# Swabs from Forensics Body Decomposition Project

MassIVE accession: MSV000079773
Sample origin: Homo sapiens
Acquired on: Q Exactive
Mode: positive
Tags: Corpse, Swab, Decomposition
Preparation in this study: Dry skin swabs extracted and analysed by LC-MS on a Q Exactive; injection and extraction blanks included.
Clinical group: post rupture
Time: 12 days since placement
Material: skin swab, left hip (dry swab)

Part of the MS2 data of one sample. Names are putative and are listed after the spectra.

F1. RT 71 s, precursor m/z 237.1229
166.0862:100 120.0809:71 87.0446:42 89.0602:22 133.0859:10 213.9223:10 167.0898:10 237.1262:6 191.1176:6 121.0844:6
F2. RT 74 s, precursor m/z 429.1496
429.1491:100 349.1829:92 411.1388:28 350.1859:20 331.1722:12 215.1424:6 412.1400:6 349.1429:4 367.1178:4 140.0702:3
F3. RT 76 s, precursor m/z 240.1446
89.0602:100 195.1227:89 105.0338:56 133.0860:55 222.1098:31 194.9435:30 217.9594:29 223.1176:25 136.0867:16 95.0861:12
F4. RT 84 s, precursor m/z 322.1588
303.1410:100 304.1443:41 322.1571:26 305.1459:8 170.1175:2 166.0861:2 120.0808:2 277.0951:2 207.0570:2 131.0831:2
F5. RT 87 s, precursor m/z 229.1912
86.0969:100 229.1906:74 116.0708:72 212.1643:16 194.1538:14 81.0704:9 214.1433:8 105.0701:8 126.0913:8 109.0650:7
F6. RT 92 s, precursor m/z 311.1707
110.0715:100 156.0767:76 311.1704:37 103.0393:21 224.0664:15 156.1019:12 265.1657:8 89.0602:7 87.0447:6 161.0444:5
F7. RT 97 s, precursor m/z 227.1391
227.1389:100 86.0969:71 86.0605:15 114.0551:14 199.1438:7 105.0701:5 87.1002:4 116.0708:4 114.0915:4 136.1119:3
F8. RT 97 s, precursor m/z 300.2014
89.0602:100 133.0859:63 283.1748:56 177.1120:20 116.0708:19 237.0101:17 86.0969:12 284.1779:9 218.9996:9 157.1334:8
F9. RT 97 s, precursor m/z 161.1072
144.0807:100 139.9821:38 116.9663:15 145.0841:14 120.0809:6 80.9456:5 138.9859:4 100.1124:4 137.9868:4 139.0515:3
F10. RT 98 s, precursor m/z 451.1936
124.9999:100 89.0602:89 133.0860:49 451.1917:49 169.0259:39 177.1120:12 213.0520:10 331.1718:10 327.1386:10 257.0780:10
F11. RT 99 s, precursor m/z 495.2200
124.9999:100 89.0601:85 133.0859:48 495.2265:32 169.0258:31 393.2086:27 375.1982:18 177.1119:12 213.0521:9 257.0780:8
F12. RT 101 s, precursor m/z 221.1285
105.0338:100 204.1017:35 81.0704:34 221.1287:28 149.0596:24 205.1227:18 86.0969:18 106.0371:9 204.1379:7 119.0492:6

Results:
F1 (237.1229): C12H17N2O3+; most likely C12H16N2O3 as [M+H]+. No structure assigned. Likely class: Carboxylic acids and derivatives.
Annotated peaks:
87.0446 C4H7O2+
120.0809 C8H10N+
166.0862 C9H12NO2+
191.1176 C11H15N2O+
237.1262 precursor
Candidates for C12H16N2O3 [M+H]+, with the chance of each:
2-[[2-(methylamino)acetyl]amino]-3-phenylpropanoic acid, CNCC(=O)NC(Cc1ccccc1)C(=O)O (in silico) (0.19)
beta-Ala-Phe, NCCC(=O)NC(Cc1ccccc1)C(=O)O (0.04)
not listed (0.77)
F2 (429.1496): C14H31NaO11P+; most likely C14H31O11P as [M+Na]+. No structure assigned.
Annotated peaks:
331.1722 C14H28NaO7+
349.1829 C14H30NaO8+
411.1388 C14H29NaO10P+
429.1491 precursor
Candidates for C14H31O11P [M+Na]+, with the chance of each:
O=P(O)(O)OCCOCCOCCOCCOCCOCCOCCO (in silico) (0.23)
not listed (0.77)
F3 (240.1446): C9H22NO6+; most likely C9H18O6 as [M+NH4]+. No structure assigned.
Annotated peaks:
89.0602 C4H9O2+
95.0861 C7H11+
105.0338 C7H5O+
195.1227 C8H19O5+
223.1176 C9H19O6+
Candidates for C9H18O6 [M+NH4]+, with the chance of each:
2-[2-[2-(2-hydroxyethoxy)ethoxy]ethoxy]ethyl formate, O=COCCOCCOCCOCCO (0.50)
not listed (0.50)
F4 (322.1588): Unknown.
F5 (229.1912): C12H25N2O2+; most likely C12H24N2O2 as [M+H]+. No structure assigned.
Annotated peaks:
81.0704 C6H9+
86.0969 C5H12N+
105.0701 C8H9+
109.0650 C7H9O+
116.0708 C5H10NO2+
126.0913 C7H12NO+
194.1538 C12H20NO+
212.1643 C12H22NO2+
229.1906 precursor
F6 (311.1707): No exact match. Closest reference: a known compound, CCCCC(=O)NC(Cc1c[nH]cn1)C(=O)O ([M+H]+ 240.1343), shifted by +71.0371 (+C3H5NO). 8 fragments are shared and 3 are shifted. That gives C14H22N4O4 ([M+H]+). Treat the relationship as a lead only.
Annotated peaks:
110.0715 C5H8N3+
156.0767 C6H10N3O2+
156.1019 C8H14NO2+
265.1657 C13H21N4O2+
311.1704 precursor
F7 (227.1391): C11H19N2O3+; most likely C11H18N2O3 as [M+H]+. No structure assigned.
Annotated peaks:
86.0605 C4H8NO+
86.0969 C5H12N+
105.0701 C8H9+
114.0551 C5H8NO2+
114.0915 C6H12NO+
116.0708 C5H10NO2+
199.1438 C10H19N2O2+
227.1389 precursor
Candidates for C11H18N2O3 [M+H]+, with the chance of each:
CCC(C)C1NC(=O)C2C(O)CCN2C1=O (0.06)
CCC(C)C1NC(=O)C2CC(O)CN2C1=O (0.05)
cyclo(L-Leu-L-4-Hyp), CC(C)CC1NC(=O)C2CC(O)CN2C1=O (0.05)
CC(C)CC1NC(=O)C2C(O)CCN2C1=O (0.04)
CCC(C)C1NC(=O)C2CCC(O)N2C1=O (0.03)
not listed (0.77)
F8 (300.2014): C12H26O7, seen as [M+NH4]+; assigned to Hexaethylene glycol, OCCOCCOCCOCCOCCOCCO. Likely class: Organooxygen compounds.
Annotated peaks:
89.0602 C4H9O2+
283.1748 C12H27O7+
Candidates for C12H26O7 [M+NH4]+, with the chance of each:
Hexaethylene glycol, OCCOCCOCCOCCOCCOCCO (0.90)
not listed (0.10)
F9 (161.1072): C10H13N2+; most likely C10H12N2 as [M+H]+. No structure assigned.
Annotated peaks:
120.0809 C8H10N+
144.0807 C10H10N+
Candidates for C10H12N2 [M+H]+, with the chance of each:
Tryptamine, NCCc1c[nH]c2ccccc12 (0.37)
1-(1H-indol-3-yl)ethanamine, CC(N)c1c[nH]c2ccccc12 (0.03)
not listed (0.60)
F10 (451.1936): C16H36O12P+; most likely C16H35O12P as [M+H]+. No structure assigned.
Annotated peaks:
89.0602 C4H9O2+
124.9999 C2H6O4P+
169.0259 C4H10O5P+
177.1120 C8H17O4+
213.0520 C6H14O6P+
257.0780 C8H18O7P+
451.1917 precursor
Candidates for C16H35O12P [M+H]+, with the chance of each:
O=P(O)(O)OCCOCCOCCOCCOCCOCCOCCOCCO (in silico) (0.10)
O=P(O)(OCCOCCOCCOCCO)OCCOCCOCCOCCO (in silico) (0.06)
not listed (0.84)
F11 (495.2200): C18H40O13P+; most likely C18H39O13P as [M+H]+. No structure assigned.
Annotated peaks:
89.0601 C4H9O2+
124.9999 C2H6O4P+
169.0258 C4H10O5P+
177.1119 C8H17O4+
213.0521 C6H14O6P+
257.0780 C8H18O7P+
495.2265 precursor
Candidates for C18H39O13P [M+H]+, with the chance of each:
O=P(O)(O)OCCOCCOCCOCCOCCOCCOCCOCCOCCO (in silico) (0.19)
tris[2-[2-(2-hydroxyethoxy)ethoxy]ethyl] phosphate, O=P(OCCOCCOCCO)(OCCOCCOCCO)OCCOCCOCCO (0.05)
not listed (0.76)
F12 (221.1285): C12H17N2O2+; most likely C12H16N2O2 as [M+H]+. No structure assigned.
Annotated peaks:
81.0704 C6H9+
86.0969 C5H12N+
105.0338 C7H5O+
119.0492 C8H7O+
149.0596 C9H9O2+
204.1017 C12H14NO2+
221.1287 precursor
